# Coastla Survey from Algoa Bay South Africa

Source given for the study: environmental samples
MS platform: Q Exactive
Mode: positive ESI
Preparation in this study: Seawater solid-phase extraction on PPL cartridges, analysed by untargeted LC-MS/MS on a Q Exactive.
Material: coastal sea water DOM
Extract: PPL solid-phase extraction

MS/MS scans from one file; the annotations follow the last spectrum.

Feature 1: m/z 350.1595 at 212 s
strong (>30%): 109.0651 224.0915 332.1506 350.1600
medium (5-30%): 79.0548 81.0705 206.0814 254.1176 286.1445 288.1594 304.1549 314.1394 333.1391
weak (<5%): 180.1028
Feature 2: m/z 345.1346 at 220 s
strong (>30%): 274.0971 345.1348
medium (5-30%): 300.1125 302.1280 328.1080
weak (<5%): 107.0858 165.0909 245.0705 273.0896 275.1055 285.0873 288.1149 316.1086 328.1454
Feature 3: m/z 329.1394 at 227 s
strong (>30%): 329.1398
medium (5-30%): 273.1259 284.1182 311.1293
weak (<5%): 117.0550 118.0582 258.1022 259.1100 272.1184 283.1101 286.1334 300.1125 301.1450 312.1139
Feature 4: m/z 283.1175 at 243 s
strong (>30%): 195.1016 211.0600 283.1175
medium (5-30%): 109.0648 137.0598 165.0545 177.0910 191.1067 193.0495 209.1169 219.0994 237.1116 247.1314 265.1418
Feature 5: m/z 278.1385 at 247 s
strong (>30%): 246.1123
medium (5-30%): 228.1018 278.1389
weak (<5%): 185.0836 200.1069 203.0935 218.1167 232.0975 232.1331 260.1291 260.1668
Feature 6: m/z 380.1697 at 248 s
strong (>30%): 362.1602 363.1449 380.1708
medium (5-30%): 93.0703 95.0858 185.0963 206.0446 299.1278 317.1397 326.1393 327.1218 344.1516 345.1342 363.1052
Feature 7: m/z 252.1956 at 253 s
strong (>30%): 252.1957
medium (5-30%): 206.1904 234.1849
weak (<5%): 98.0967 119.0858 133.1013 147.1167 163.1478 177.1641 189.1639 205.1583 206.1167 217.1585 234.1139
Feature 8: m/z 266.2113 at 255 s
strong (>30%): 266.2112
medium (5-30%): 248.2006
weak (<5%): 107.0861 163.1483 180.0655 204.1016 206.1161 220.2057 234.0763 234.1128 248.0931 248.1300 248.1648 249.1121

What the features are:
1 (350.1595): Composition C18H24NO6+; not identified further.
2 (345.1346): Peaks explained: 328.1080 C20H14N3O2+, 300.1125 C19H14N3O+, 274.0971 C17H12N3O+. Likely formula C20H16N4O2 ([M+H]+, ion C20H17N4O2+). Confidence 0.92.
3 (329.1394): Likely formula C20H16N4O ([M+H]+, ion C20H17N4O+).
Candidates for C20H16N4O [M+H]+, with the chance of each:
- O=C1NCCCc2[nH]c3c(ccc4cnc(-c5cccnc5)cc43)c21 (0.06)
- O=C1NCCc2c(-c3[nH]c4cccc5c4c3CN5)[nH]c3cccc1c23 (in silico) (0.05)
- Cn1ncc2c1CCc1c-2c2c(c3c1[nH]c1ccccc13)CNC2=O (0.04)
- other (0.85)
4 (283.1175): Composition C14H19O6+; not identified further.
Candidates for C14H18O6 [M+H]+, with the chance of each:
- CC1CCC2C(=O)C(=O)OC3OC4(C)CCC1C32OO4 (0.10)
- other (0.90)
5 (278.1385): Likely formula C15H19NO4 ([M+H]+, ion C15H20NO4+). Confidence 0.88.
6 (380.1697): Fragment formulas: 363.1449 C19H23O7+, 362.1602 C19H24NO6+, 345.1342 C19H21O6+, 93.0703 C7H9+. Composition C19H26NO7+; not identified further. Confidence 1.00.
7 (252.1956): Composition C15H26NO2+; not identified further.
8 (266.2113): Composition C16H28NO2+; not identified further.
